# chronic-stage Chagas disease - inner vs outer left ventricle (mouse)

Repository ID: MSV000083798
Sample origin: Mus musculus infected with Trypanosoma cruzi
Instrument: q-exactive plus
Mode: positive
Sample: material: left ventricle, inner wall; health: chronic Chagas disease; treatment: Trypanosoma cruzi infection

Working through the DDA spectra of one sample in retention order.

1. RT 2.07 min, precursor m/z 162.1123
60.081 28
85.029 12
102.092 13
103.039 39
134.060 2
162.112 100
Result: Composition C7H16NO3+; not identified further. Confidence 1.00.
Peaks:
- 162.112 C7H16NO3+ precursor
- 103.039 C4H7O3+ (loss of C3H9N)
- 102.092 C5H12NO+ (loss of C2H4O2)
- 85.029 C4H5O2+ (loss of C3H11NO)
- 60.081 C3H10N+

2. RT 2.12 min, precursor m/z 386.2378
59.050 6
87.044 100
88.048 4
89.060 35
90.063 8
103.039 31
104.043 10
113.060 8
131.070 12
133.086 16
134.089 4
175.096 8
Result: Ion C16H36NO9+, likely [M+NH4]+ of C16H32O9; structure open. Confidence 0.94.
Structure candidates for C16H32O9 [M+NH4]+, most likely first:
- CCOC(=O)COCCOCCOCCOCCOCCOCCO, p=0.11
- OCCOCCOCCOC=COCCOCCOCCOCCO (in silico), p=0.03
- other, p=0.86
Peaks:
- 175.096 C8H15O4+
- 131.070 C6H11O3+
- 113.060 C6H9O2+
- 103.039 C4H7O3+
- 89.060 C4H9O2+
- 87.044 C4H7O2+
- 59.050 C3H7O+

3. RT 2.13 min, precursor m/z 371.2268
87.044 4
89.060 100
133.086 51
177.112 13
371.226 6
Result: Composition C16H35O9+; not identified further. Likely class: Organooxygen compounds. Confidence 0.99.
Peaks:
- 371.226 C16H35O9+ precursor
- 89.060 C4H9O2+
- 87.044 C4H7O2+

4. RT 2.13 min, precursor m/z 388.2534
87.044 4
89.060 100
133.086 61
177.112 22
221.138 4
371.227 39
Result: Best structure, with high confidence: Octaethylene glycol, OCCOCCOCCOCCOCCOCCOCCOCCO (C16H34O9, [M+NH4]+). Likely class: Organooxygen compounds. Confidence 0.92.
Structure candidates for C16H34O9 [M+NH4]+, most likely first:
- Octaethylene glycol, OCCOCCOCCOCCOCCOCCOCCOCCO, p=0.92
- other, p=0.08
Peaks:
- 371.227 C16H35O9+ (loss of NH3)
- 89.060 C4H9O2+ (piece *CCOCCO)
- 87.044 C4H7O2+

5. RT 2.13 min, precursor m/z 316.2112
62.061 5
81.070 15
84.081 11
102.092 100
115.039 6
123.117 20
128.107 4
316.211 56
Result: Ion C16H30NO5+, likely [M+H]+ of C16H29NO5; structure open. Likely class: Fatty Acyls. Confidence 0.90.
Structure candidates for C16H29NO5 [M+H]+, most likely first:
- COC(=O)CCC(=O)OCCN1C(C)(C)CC(O)CC1(C)C, p=0.11
- CC1(C)CC(OC(=O)CCCC(=O)O)CC(C)(C)N1CCO (in silico), p=0.03
- COC(=O)CCC(=O)OC1CC(C)(C)N(CCO)C(C)(C)C1 (in silico), p=0.03
- other, p=0.83
Peaks:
- 316.211 C16H30NO5+ precursor
- 128.107 C7H14NO+
- 123.117 C9H15+
- 115.039 C5H7O3+
- 102.092 C5H12NO+
- 84.081 C5H10N+
- 81.070 C6H9+
- 62.061 C2H8NO+

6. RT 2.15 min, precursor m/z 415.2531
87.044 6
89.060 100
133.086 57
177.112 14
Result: Tentative: Nonaethylene glycol (C18H38O10, [M+H]+), OCCOCCOCCOCCOCCOCCOCCOCCOCCO, or a close isomer. (Organic oxygen compounds > Organooxygen compounds).
Peaks:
- 89.060 C4H9O2+
- 87.044 C4H7O2+

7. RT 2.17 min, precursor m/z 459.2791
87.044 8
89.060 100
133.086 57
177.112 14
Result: Composition C20H43O11+; not identified further. Likely class: Organooxygen compounds. Confidence 0.99.
Peaks:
- 89.060 C4H9O2+
- 87.044 C4H7O2+

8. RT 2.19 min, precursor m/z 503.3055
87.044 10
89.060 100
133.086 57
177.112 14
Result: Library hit: undecaethylene glycol; C22H46O12; [M+H]+; OCCOCCOCCOCCOCCOCCOCCOCCOCCOCCOCCO. (Organic oxygen compounds / Organooxygen compounds).
Peaks:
- 89.060 C4H9O2+ (piece *CCOCCO)
- 87.044 C4H7O2+

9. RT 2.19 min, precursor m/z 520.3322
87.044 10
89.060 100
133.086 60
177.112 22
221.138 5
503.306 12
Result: [M+NH4]+, C22H46O12, OCCOCCOCCOCCOCCOCCOCCOCCOCCOCCOCCO, undecaethylene glycol [level 2]. Belongs to Organooxygen compounds.
Peaks:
- 503.306 C22H47O12+ (loss of NH3)
- 221.138 C10H21O5+ (piece *CCOCCOCCOCCOCCO)
- 89.060 C4H9O2+ (piece *CCOCCO)
- 87.044 C4H7O2+

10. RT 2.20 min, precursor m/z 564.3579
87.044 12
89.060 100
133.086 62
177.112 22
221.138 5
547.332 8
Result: Neutral formula C24H50O13 ([M+NH4]+); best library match dodecaethylene glycol, SMILES OCCOCCOCCOCCOCCOCCOCCOCCOCCOCCOCCOCCO. (Organooxygen compounds).
Peaks:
- 547.332 C24H51O13+ (loss of NH3)
- 221.138 C10H21O5+ (piece *CCOCCOCCOCCOCCO)
- 89.060 C4H9O2+ (piece *CCOCCO)
- 87.044 C4H7O2+

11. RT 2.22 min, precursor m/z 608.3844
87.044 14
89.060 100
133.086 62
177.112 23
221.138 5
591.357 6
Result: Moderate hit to HO-PEG13-OH, OCCOCCOCCOCCOCCOCCOCCOCCOCCOCCOCCOCCOCCO; C26H54O14 as [M+NH4]+. The formula is firmer than the structure.
Peaks:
- 221.138 C10H21O5+
- 89.060 C4H9O2+
- 87.044 C4H7O2+

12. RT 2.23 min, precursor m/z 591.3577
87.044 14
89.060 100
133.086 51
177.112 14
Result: [M+H]+, C26H54O14, C(COCCOCCOCCOCCOCCO)OCCOCCOCCOCCOCCOCCOCCO, HO-PEG13-OH [level 2].
Peaks:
- 89.060 C4H9O2+ (piece *CCOCCO)
- 87.044 C4H7O2+

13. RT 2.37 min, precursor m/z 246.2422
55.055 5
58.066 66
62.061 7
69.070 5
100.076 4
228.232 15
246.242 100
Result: Ion C14H32NO2+, likely [M+H]+ of C14H31NO2; structure open. Confidence 0.77.
Structure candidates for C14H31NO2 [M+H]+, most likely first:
- 2-hydroxy-N,N-dimethyldodecan-1-amine oxide, CCCCCCCCCCC(O)C[N+](C)(C)[O-], p=0.21
- other, p=0.79
Peaks:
- 246.242 C14H32NO2+ precursor
- 228.232 C14H30NO+ (loss of H2O)
- 100.076 C5H10NO+
- 69.070 C5H9+
- 62.061 C2H8NO+
- 58.066 C3H8N+
- 55.055 C4H7+

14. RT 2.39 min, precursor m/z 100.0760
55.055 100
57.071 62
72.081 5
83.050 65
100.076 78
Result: Composition C5H10NO+; not identified further. Confidence 1.00.
Peaks:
- 100.076 C5H10NO+ precursor
- 83.050 C5H7O+ (loss of NH3)
- 72.081 C4H10N+ (loss of CO)
- 57.071 C4H9+ (loss of HNCO)
- 55.055 C4H7+ (loss of CH3NO)

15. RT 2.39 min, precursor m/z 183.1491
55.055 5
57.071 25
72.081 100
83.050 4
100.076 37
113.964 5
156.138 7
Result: Composition C10H19N2O+; not identified further. Confidence 1.00.
Peaks:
- 156.138 C9H18NO+ (loss of HCN)
- 100.076 C5H10NO+ (loss of C5H9N)
- 83.050 C5H7O+
- 72.081 C4H10N+
- 57.071 C4H9+
- 55.055 C4H7+

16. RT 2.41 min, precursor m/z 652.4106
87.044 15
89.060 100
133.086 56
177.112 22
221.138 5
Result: Formula C28H58O15, ion [M+NH4]+. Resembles HO-PEG14-OH (OCCOCCOCCOCCOCCOCCOCCOCCOCCOCCOCCOCCOCCOCCO) but not peak for peak; possibly an isomer.
Peaks:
- 221.138 C10H21O5+
- 89.060 C4H9O2+
- 87.044 C4H7O2+

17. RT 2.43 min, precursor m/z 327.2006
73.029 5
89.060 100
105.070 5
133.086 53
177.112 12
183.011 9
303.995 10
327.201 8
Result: Composition C14H31O8+; not identified further. Likely class: Organooxygen compounds. Possibly formed in the source. Confidence 1.00.
Peaks:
- 327.201 C14H31O8+ precursor
- 105.070 C8H9+
- 89.060 C4H9O2+
- 73.029 C3H5O2+

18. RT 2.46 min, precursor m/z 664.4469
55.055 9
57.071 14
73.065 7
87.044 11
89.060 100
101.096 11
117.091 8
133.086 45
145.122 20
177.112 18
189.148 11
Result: Ion C30H66NO14+, likely [M+NH4]+ of C30H62O14; structure open. Likely class: Organooxygen compounds. Confidence 0.98.
Structure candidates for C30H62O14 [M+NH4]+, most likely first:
- CCCCOCCOCCOCCOCCOCCOCCOCCOCCOCCOCCOCCOCCOCCO (in silico), p=0.19
- CC(C)COCCOCCOCCOCCOCCOCCOCCOCCOCCOCCOCCOCCOCCO, p=0.05
- other, p=0.76
Peaks:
- 189.148 C10H21O3+
- 145.122 C8H17O2+
- 117.091 C6H13O2+
- 101.096 C6H13O+
- 89.060 C4H9O2+
- 87.044 C4H7O2+
- 73.065 C4H9O+
- 57.071 C4H9+
- 55.055 C4H7+

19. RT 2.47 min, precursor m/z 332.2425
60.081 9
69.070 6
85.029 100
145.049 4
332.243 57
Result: acylcarnitine; CAR 10:0;O; C17H33NO5; [M+H]+.
Peaks:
- 332.243 C17H34NO5+ precursor
- 145.049 C6H9O4+
- 85.029 C4H5O2+
- 69.070 C5H9+
- 60.081 C3H10N+

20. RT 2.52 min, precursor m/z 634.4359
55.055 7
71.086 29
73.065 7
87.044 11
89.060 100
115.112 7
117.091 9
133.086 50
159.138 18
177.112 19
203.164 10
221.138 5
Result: Ion C29H64NO13+, likely [M+NH4]+ of C29H60O13; structure open. Likely class: Organooxygen compounds. Confidence 0.99.
Structure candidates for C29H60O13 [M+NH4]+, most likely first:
- CCC(C)COCCOCCOCCOCCOCCOCCOCCOCCOCCOCCOCCOCCO, p=0.24
- CCCCCOCCOCCOCCOCCOCCOCCOCCOCCOCCOCCOCCOCCO, p=0.22
- CC(C)CCOCCOCCOCCOCCOCCOCCOCCOCCOCCOCCOCCOCCO (in silico), p=0.03
- other, p=0.51
Peaks:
- 221.138 C10H21O5+
- 203.164 C11H23O3+
- 159.138 C9H19O2+
- 117.091 C6H13O2+
- 115.112 C7H15O+
- 89.060 C4H9O2+
- 87.044 C4H7O2+
- 73.065 C4H9O+
- 71.086 C5H11+
- 55.055 C4H7+

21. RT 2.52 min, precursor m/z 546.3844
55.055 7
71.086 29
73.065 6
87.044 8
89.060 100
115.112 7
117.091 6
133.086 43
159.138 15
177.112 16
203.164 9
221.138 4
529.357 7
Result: Ion C25H56NO11+, likely [M+NH4]+ of C25H52O11; structure open. Likely class: Organooxygen compounds. Confidence 0.99.
Structure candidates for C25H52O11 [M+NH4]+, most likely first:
- CCCCCOCCOCCOCCOCCOCCOCCOCCOCCOCCOCCO, p=0.22
- CC(C)CCOCCOCCOCCOCCOCCOCCOCCOCCOCCOCCO, p=0.19
- CCC(C)COCCOCCOCCOCCOCCOCCOCCOCCOCCOCCO, p=0.17
- other, p=0.42
Peaks:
- 529.357 C25H53O11+ (loss of NH3)
- 221.138 C10H21O5+
- 203.164 C11H23O3+
- 159.138 C9H19O2+
- 117.091 C6H13O2+
- 115.112 C7H15O+
- 89.060 C4H9O2+
- 87.044 C4H7O2+
- 73.065 C4H9O+
- 71.086 C5H11+
- 55.055 C4H7+

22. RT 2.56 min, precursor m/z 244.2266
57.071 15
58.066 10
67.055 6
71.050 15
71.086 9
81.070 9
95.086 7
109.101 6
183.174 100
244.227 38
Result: Ion C14H30NO2+, likely [M+H]+ of C14H29NO2; structure open. Confidence 0.98.
Peaks:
- 244.227 C14H30NO2+ precursor
- 183.174 C12H23O+ (loss of C2H7NO)
- 109.101 C8H13+
- 95.086 C7H11+
- 81.070 C6H9+
- 71.086 C5H11+
- 71.050 C4H7O+
- 67.055 C5H7+
- 58.066 C3H8N+
- 57.071 C4H9+

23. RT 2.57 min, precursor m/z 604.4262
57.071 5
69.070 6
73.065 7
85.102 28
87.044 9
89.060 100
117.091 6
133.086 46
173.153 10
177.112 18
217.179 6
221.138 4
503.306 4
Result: Ion C28H62NO12+, likely [M+NH4]+ of C28H58O12; structure open. Likely class: Organooxygen compounds. Confidence 0.99.
Structure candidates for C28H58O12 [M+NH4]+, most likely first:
- CCCCCCOCCOCCOCCOCCOCCOCCOCCOCCOCCOCCOCCO, p=0.49
- CCC(C)CCOCCOCCOCCOCCOCCOCCOCCOCCOCCOCCOCCO (in silico), p=0.04
- other, p=0.47
Peaks:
- 503.306 C22H47O12+
- 221.138 C10H21O5+
- 217.179 C12H25O3+
- 173.153 C10H21O2+
- 117.091 C6H13O2+
- 89.060 C4H9O2+
- 87.044 C4H7O2+
- 85.102 C6H13+
- 73.065 C4H9O+
- 69.070 C5H9+
- 57.071 C4H9+

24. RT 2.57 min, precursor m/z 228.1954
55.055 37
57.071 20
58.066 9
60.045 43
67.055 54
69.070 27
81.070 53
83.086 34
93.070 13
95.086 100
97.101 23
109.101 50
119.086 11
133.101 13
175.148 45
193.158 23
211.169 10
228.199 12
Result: Composition C13H26NO2+; not identified further. Confidence 0.98.
Peaks:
- 228.199 C13H26NO2+ precursor
- 211.169 C13H23O2+ (loss of NH3)
- 193.158 C13H21O+ (loss of H2O + NH3)
- 175.148 C13H19+ (loss of 2 H2O + NH3)
- 119.086 C9H11+
- 109.101 C8H13+
- 97.101 C7H13+
- 95.086 C7H11+
- 93.070 C7H9+
- 83.086 C6H11+
- 81.070 C6H9+
- 69.070 C5H9+
- 67.055 C5H7+
- 57.071 C4H9+
- 55.055 C4H7+

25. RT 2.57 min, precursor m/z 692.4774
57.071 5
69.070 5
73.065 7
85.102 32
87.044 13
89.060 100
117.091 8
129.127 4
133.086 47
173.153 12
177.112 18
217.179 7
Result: Ion C32H70NO14+, likely [M+NH4]+ of C32H66O14; structure open. Likely class: Organooxygen compounds. Confidence 0.94.
Structure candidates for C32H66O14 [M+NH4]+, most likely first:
- CCCCCCOCCOCCOCCOCCOCCOCCOCCOCCOCCOCCOCCOCCOCCO (in silico), p=0.16
- other, p=0.84
Peaks:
- 217.179 C12H25O3+
- 173.153 C10H21O2+
- 129.127 C8H17O+
- 117.091 C6H13O2+
- 89.060 C4H9O2+
- 87.044 C4H7O2+
- 85.102 C6H13+
- 73.065 C4H9O+
- 69.070 C5H9+
- 57.071 C4H9+

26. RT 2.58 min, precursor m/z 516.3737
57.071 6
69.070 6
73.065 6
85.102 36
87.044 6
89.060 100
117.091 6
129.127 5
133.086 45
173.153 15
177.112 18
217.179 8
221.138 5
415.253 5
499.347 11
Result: Level 3: related to the [M+NH4]+ ion of Polidocanol, CCCCCCCCCCCCOCCOCCOCCOCCOCCOCCOCCOCCOCCO, with -C6H12 (-84.0939 Da). So [M+NH4]+ of C24H50O10. Reads as C6H12 fewer (shorter chain). The formula is firmer than the structure.
Peaks:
- 499.347 C24H51O10+ (loss of NH3)
- 415.253 C18H39O10+
- 221.138 C10H21O5+
- 217.179 C12H25O3+
- 173.153 C10H21O2+
- 129.127 C8H17O+
- 117.091 C6H13O2+
- 89.060 C4H9O2+
- 87.044 C4H7O2+
- 85.102 C6H13+
- 73.065 C4H9O+
- 69.070 C5H9+
- 57.071 C4H9+

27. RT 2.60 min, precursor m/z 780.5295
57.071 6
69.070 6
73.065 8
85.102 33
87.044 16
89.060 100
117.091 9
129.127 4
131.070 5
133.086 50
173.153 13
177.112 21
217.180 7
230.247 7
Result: Ion C36H78NO16+, likely [M+NH4]+ of C36H74O16; structure open. Likely class: Organooxygen compounds. Confidence 0.94.
Structure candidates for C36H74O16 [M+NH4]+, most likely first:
- CCCCCCOCCOCCOCCOCCOCCOCCOCCOCCOCCOCCOCCOCCOCCOCCOCCO, p=0.48
- other, p=0.52
Peaks:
- 230.247 C14H32NO+
- 217.180 C12H25O3+
- 173.153 C10H21O2+
- 131.070 C6H11O3+
- 129.127 C8H17O+
- 117.091 C6H13O2+
- 89.060 C4H9O2+
- 87.044 C4H7O2+
- 85.102 C6H13+
- 73.065 C4H9O+
- 69.070 C5H9+
- 57.071 C4H9+

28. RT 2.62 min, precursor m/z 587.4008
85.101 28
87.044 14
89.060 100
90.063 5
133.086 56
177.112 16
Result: Composition C28H59O12+; not identified further. Likely class: Organooxygen compounds. Confidence 0.96.
Peaks:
- 89.060 C4H9O2+
- 87.044 C4H7O2+
- 85.101 C6H13+

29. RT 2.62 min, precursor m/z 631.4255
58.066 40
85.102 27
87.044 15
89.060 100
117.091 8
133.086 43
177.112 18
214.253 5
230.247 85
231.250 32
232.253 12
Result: Composition C30H63O13+; not identified further. Likely class: Organooxygen compounds. Confidence 0.95.
Peaks:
- 117.091 C6H13O2+
- 89.060 C4H9O2+
- 87.044 C4H7O2+
- 85.102 C6H13+
